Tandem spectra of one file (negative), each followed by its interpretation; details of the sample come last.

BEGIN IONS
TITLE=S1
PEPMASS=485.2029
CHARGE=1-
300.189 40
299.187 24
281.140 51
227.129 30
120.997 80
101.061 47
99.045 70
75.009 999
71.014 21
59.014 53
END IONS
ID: The ion is C23H33O11-. CE 27.5.
Peak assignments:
281.140 C15H21O5-
101.061 C5H9O2-
99.045 C5H7O2-
75.009 C2H3O3-
59.014 C2H3O2-

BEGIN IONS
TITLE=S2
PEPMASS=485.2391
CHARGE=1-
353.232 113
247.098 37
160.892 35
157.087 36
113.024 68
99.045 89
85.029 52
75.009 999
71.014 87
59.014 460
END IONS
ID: Best ion formula, uncertain: C24H37O10-. CE 27.5.
Peak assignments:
113.024 C5H5O3-
99.045 C5H7O2-
85.029 C4H5O2-
75.009 C2H3O3-
71.014 C3H3O2-
59.014 C2H3O2-

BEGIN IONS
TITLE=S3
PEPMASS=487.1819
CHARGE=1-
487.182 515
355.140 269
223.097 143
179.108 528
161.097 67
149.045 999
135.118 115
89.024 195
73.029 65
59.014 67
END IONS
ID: Ion C22H31O12-, likely [M-H]- of C22H32O12; structure open. CE 27.5.
Peak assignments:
487.182 C22H31O12- (precursor)
355.140 C17H23O8-
223.097 C12H15O4-
179.108 C11H15O2-
161.097 C11H13O-
149.045 C5H9O5-
135.118 C10H15-
89.024 C3H5O3-
73.029 C3H5O2-
59.014 C2H3O2-

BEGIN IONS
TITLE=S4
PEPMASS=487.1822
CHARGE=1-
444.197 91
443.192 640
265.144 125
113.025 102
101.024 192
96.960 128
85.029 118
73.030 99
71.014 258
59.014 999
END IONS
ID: Ion C22H31O12-, likely [M-H]- of C22H32O12; structure open. CE 27.5.
Peak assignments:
443.192 C21H31O10- (CO2 lost)
265.144 C15H21O4-
113.025 C5H5O3-
101.024 C4H5O3-
85.029 C4H5O2-
73.030 C3H5O2-
71.014 C3H3O2-
59.014 C2H3O2-

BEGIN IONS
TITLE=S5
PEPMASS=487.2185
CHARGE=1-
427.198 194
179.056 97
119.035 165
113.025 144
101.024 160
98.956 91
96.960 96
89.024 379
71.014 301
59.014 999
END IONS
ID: The ion is C23H35O11-. CE 27.5.
Peak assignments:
427.198 C21H31O9- (C2H4O2 lost)
179.056 C6H11O6-
119.035 C4H7O4-
113.025 C5H5O3-
101.024 C4H5O3-
89.024 C3H5O3-
71.014 C3H3O2-
59.014 C2H3O2-

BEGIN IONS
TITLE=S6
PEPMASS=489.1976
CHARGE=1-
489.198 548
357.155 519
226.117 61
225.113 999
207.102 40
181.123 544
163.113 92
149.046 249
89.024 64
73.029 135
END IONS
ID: Ion C22H33O12-, likely [M-H]- of C22H34O12; structure open. CE 27.5.
Peak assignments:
489.198 C22H33O12- (precursor)
225.113 C12H17O4-
181.123 C11H17O2-
163.113 C11H15O-
149.046 C5H9O5-
89.024 C3H5O3-
73.029 C3H5O2-

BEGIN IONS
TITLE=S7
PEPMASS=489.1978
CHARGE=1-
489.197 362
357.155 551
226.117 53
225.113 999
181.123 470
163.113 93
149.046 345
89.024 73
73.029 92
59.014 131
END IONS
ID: Ion C22H33O12-, likely [M-H]- of C22H34O12; structure open. CE 27.5.
Peak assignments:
489.197 C22H33O12- (precursor)
225.113 C12H17O4-
181.123 C11H17O2-
163.113 C11H15O-
149.046 C5H9O5-
89.024 C3H5O3-
73.029 C3H5O2-
59.014 C2H3O2-

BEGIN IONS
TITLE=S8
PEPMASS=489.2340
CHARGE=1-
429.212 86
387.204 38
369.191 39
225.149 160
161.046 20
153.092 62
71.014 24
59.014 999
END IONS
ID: The ion is C23H37O11-. CE 27.5.
Peak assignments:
225.149 C13H21O3-
153.092 C9H13O2-
59.014 C2H3O2-

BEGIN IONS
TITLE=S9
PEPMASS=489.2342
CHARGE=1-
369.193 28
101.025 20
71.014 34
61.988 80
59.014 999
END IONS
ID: The ion is C23H37O11-. CE 27.5.
Peak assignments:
59.014 C2H3O2-

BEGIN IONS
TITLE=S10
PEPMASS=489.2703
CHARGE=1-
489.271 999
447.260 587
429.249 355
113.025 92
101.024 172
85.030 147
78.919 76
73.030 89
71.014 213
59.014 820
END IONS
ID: The ion is C24H41O10-. CE 27.5.
Peak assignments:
489.271 C24H41O10- (precursor)
447.260 C22H39O9- (C2H2O lost)
113.025 C5H5O3-
101.024 C4H5O3-
85.030 C4H5O2-
73.030 C3H5O2-
71.014 C3H3O2-
59.014 C2H3O2-

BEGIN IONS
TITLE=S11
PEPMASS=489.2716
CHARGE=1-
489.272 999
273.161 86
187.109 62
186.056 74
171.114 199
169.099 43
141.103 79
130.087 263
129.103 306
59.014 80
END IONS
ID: Ion C25H37N4O6-, likely [M-H]- of C25H38N4O6; structure open. Class: Polypeptides. CE 27.5.
Peak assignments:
489.272 C25H37N4O6- (precursor)
273.161 C16H21N2O2-
187.109 C8H15N2O3-
186.056 C11H8NO2-
171.114 C8H15N2O2-
169.099 C8H13N2O2-
141.103 C7H13N2O-
130.087 C6H12NO2-
129.103 C6H13N2O-
59.014 C2H3O2-

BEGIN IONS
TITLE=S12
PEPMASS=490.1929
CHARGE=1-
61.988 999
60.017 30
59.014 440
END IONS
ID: Level 4: C21H32NO12-. CE 27.5.
Peak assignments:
59.014 C2H3O2-

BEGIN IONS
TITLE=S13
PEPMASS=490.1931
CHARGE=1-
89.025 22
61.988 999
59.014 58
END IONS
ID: The ion is best explained as C21H32NO12-. CE 27.5.
Peak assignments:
59.014 C2H3O2-

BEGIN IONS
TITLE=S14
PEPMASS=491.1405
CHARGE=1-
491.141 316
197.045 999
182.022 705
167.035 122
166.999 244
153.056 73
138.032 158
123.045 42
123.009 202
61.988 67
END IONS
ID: Ion C20H27O14-, likely [M-H]- of C20H28O14; structure open. Class: Tannins. CE 27.5.
Peak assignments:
491.141 C20H27O14- (precursor)
197.045 C9H9O5-
182.022 C8H6O5-•
167.035 C8H7O4-
153.056 C8H9O3-
138.032 C7H6O3-•
123.045 C7H7O2-

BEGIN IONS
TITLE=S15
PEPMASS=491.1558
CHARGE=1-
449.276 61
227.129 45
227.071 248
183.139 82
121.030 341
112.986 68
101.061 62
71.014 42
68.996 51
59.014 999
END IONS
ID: The ion is C24H27O11-. CE 27.5.
Peak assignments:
227.129 C12H19O4-
227.071 C14H11O3-
183.139 C11H19O2-
121.030 C7H5O2-
101.061 C5H9O2-
71.014 C3H3O2-
59.014 C2H3O2-

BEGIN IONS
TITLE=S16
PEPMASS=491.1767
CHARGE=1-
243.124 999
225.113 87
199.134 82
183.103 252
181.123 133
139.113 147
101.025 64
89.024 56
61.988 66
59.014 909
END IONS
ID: Ion C21H31O13-, likely [M-H]- of C21H32O13; structure open. CE 27.5.
Peak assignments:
243.124 C12H19O5-
225.113 C12H17O4-
199.134 C11H19O3-
183.103 C10H15O3-
139.113 C9H15O-
101.025 C4H5O3-
89.024 C3H5O3-
59.014 C2H3O2-

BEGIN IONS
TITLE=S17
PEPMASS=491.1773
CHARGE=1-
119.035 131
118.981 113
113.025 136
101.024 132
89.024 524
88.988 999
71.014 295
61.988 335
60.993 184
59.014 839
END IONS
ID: The ion is C21H31O13-. CE 27.5.
Peak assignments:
119.035 C4H7O4-
113.025 C5H5O3-
101.024 C4H5O3-
89.024 C3H5O3-
88.988 C2HO4-
71.014 C3H3O2-
60.993 CHO3-
59.014 C2H3O2-

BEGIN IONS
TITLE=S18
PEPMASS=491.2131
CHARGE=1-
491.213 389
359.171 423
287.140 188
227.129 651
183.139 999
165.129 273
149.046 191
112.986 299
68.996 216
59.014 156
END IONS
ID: The ion is C22H35O12-. CE 27.5.
Peak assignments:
491.213 C22H35O12- (precursor)
359.171 C17H27O8-
227.129 C12H19O4-
183.139 C11H19O2-
165.129 C11H17O-
149.046 C5H9O5-
59.014 C2H3O2-

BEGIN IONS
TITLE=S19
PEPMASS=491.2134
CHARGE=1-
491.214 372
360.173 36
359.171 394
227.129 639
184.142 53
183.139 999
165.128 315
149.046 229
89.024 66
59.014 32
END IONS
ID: The ion is C22H35O12-. CE 27.5.
Peak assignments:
491.214 C22H35O12- (precursor)
227.129 C12H19O4-
183.139 C11H19O2-
165.128 C11H17O-
149.046 C5H9O5-
89.024 C3H5O3-

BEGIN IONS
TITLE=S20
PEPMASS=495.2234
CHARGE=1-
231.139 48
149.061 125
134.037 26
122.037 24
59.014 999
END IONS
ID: The ion is C25H35O10-. CE 27.5.
Peak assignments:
231.139 C15H19O2-
149.061 C9H9O2-
59.014 C2H3O2-

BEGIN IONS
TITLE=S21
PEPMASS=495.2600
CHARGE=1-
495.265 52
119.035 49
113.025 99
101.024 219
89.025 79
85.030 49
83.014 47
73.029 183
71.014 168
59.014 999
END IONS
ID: Ion C26H39O9-, likely [M-H]- of C26H40O9; structure open. Class: Prenol lipids. CE 27.5.
Peak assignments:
495.265 C26H39O9- (precursor)
119.035 C4H7O4-
113.025 C5H5O3-
101.024 C4H5O3-
89.025 C3H5O3-
85.030 C4H5O2-
83.014 C4H3O2-
73.029 C3H5O2-
71.014 C3H3O2-
59.014 C2H3O2-

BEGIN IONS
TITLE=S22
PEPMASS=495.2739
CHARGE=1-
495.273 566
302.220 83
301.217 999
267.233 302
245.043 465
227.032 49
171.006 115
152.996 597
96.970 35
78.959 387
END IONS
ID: Level 3: LPG 17:1 | C23H45O9P | [M-H]-. CE 27.5.
Peak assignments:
495.273 C23H44O9P- (precursor)
267.233 C17H31O2-
245.043 C6H14O8P-
227.032 C6H12O7P-
171.006 C3H8O6P-
152.996 C3H6O5P-
78.959 O3P-

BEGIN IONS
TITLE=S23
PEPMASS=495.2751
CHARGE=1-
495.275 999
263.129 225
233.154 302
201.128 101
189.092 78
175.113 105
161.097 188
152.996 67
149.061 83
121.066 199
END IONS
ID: Ion C30H39O6-, likely [M-H]- of C30H40O6; structure open. CE 27.5.
Possible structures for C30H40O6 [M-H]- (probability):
C=CC1(C)CC2=C(C(=O)C1C(=C)C)C1(C)C(=O)C(C)(C3CC4C(C)(O)CCCC4(C)CC3=O)OC1O2 0.07
C=CC1(C)CC(=O)C2=C(OC3OC(C)(C4CC5C(C)(O)CCCC5(C)CC4=O)C(=O)C23C)C1C(=C)C 0.05
other 0.88
Peak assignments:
495.275 C30H39O6- (precursor)
233.154 C15H21O2-
201.128 C14H17O-
189.092 C12H13O2-
175.113 C12H15O-
161.097 C11H13O-
149.061 C9H9O2-
121.066 C8H9O-

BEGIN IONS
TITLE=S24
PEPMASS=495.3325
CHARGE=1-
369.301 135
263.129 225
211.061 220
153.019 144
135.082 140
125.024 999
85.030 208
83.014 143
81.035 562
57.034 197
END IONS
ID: Ion C28H47O7-, likely [M-H]- of C28H48O7; structure open. CE 27.5.
Peak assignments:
211.061 C10H11O5-
153.019 C7H5O4-
135.082 C9H11O-
125.024 C6H5O3-
85.030 C4H5O2-
83.014 C4H3O2-
81.035 C5H5O-
57.034 C3H5O-

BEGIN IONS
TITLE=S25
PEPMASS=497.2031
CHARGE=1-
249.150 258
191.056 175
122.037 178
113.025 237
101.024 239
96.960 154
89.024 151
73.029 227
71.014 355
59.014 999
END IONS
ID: The ion is C24H33O11-. CE 27.5.
Peak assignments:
249.150 C15H21O3-
191.056 C7H11O6-
122.037 C7H6O2-•
113.025 C5H5O3-
101.024 C4H5O3-
89.024 C3H5O3-
73.029 C3H5O2-
71.014 C3H3O2-
59.014 C2H3O2-

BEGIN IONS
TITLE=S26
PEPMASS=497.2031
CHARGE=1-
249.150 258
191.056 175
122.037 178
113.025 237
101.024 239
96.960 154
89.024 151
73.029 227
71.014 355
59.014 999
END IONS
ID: The ion is C24H33O11-. CE 27.5.
Peak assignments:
249.150 C15H21O3-
191.056 C7H11O6-
122.037 C7H6O2-•
113.025 C5H5O3-
101.024 C4H5O3-
89.024 C3H5O3-
73.029 C3H5O2-
71.014 C3H3O2-
59.014 C2H3O2-

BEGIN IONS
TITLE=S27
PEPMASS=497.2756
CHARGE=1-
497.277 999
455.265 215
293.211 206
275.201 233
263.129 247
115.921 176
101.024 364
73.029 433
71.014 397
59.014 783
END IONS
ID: The ion is C26H41O9-. CE 27.5.
Peak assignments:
497.277 C26H41O9- (precursor)
455.265 C24H39O8- (C2H2O lost)
263.129 C15H19O4-
101.024 C4H5O3-
73.029 C3H5O2-
71.014 C3H3O2-
59.014 C2H3O2-

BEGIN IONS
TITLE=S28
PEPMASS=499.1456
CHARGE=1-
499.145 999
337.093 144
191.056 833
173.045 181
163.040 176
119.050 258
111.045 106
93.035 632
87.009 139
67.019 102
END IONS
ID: Ion C22H27O13-, likely [M-H]- of C22H28O13; structure open. CE 27.5.
Peak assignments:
499.145 C22H27O13- (precursor)
337.093 C16H17O8-
191.056 C7H11O6-
173.045 C7H9O5-
163.040 C9H7O3-
119.050 C8H7O-
111.045 C6H7O2-
93.035 C6H5O-
87.009 C3H3O3-
67.019 C4H3O-

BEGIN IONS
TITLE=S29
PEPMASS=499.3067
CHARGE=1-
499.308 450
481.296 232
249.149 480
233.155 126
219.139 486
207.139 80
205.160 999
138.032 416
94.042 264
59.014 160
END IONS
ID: The ion is C30H43O6-. CE 27.5.
Peak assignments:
499.308 C30H43O6- (precursor)
481.296 C30H41O5- (H2O lost)
249.149 C15H21O3-
233.155 C15H21O2-
219.139 C14H19O2-
207.139 C13H19O2-
205.160 C14H21O-
138.032 C7H6O3-•
94.042 C6H6O-•
59.014 C2H3O2-

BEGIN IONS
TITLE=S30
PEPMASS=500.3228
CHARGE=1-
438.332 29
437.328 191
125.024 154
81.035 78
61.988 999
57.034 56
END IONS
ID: Formula only (level 4): ion C26H46NO8-; adduct uncertain. CE 27.5.
Peak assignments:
125.024 C6H5O3-
81.035 C5H5O-
57.034 C3H5O-

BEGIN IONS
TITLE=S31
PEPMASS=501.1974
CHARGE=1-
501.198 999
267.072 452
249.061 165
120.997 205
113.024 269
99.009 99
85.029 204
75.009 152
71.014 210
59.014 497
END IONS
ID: Ion C23H33O12-, likely [M-H]- of C23H34O12; structure open. CE 27.5.
Peak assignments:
501.198 C23H33O12- (precursor)
249.061 C9H13O8-
113.024 C5H5O3-
99.009 C4H3O3-
85.029 C4H5O2-
75.009 C2H3O3-
71.014 C3H3O2-
59.014 C2H3O2-

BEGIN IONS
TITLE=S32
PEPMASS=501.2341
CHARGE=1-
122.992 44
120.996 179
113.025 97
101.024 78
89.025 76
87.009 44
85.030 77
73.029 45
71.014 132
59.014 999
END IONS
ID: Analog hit: a known compound | C=C1C(OC2OC(CO)C(O)C(O)C2O)CC2C(C)(C)C(O)CCC2(C)C1CCC(C)=CCOC(=O)CC(=O)O | [M-H]- | delta -68.0626 | -C5H8. (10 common, 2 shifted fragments) That gives C24H38O11 ([M-H]-). Most simply a prenyl unit removed, position undetermined. The link is tentative. CE 27.5.
Peak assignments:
113.025 C5H5O3-
101.024 C4H5O3-
89.025 C3H5O3-
87.009 C3H3O3-
85.030 C4H5O2-
73.029 C3H5O2-
71.014 C3H3O2-
59.014 C2H3O2-

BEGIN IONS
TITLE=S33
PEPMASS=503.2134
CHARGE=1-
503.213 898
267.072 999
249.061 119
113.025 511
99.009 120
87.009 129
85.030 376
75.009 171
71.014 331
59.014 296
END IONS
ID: Ion C23H35O12-, likely [M-H]- of C23H36O12; structure open. CE 27.5.
Peak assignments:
503.213 C23H35O12- (precursor)
267.072 C9H15O9-
113.025 C5H5O3-
99.009 C4H3O3-
87.009 C3H3O3-
85.030 C4H5O2-
75.009 C2H3O3-
71.014 C3H3O2-
59.014 C2H3O2-

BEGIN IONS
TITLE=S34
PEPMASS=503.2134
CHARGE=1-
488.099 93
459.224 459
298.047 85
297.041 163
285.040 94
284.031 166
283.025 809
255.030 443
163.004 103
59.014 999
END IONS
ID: The ion is C23H35O12-. CE 27.5.
Peak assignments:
459.224 C22H35O10- (CO2 lost)
59.014 C2H3O2-

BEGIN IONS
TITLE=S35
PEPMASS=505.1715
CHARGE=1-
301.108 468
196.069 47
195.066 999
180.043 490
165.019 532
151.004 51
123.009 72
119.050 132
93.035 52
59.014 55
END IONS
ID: Ion C25H29O11-, likely [M-H]- of C25H30O11; structure open. CE 27.5.
Peak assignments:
195.066 C10H11O4-
180.043 C9H8O4-•
165.019 C8H5O4-
119.050 C8H7O-
93.035 C6H5O-
59.014 C2H3O2-

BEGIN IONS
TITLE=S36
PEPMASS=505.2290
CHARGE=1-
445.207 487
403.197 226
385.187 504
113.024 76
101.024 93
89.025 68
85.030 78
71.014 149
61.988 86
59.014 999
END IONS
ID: The ion is C23H37O12-. CE 27.5.
Peak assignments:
385.187 C19H29O8-
113.024 C5H5O3-
101.024 C4H5O3-
89.025 C3H5O3-
85.030 C4H5O2-
71.014 C3H3O2-
59.014 C2H3O2-

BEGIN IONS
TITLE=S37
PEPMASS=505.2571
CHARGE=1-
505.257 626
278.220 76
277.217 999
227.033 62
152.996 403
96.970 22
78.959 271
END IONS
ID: Fragments are those of a lysophosphatidylglycerol. Mass fits LPG 18:3, C24H43O9P, as [M-H]-. CE 27.5.
Peak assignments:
505.257 C24H42O9P- (precursor)
227.033 C6H12O7P-
152.996 C3H6O5P-
78.959 O3P-

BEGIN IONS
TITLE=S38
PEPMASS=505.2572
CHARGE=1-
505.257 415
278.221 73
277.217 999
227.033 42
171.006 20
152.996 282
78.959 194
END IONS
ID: Level 3: LPG 18:3 | C24H43O9P | [M-H]-. CE 27.5.
Peak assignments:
505.257 C24H42O9P- (precursor)
227.033 C6H12O7P-
152.996 C3H6O5P-
78.959 O3P-

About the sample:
Study organism: Helianthus annuus
Mass spectrometer: Q Exactive
Data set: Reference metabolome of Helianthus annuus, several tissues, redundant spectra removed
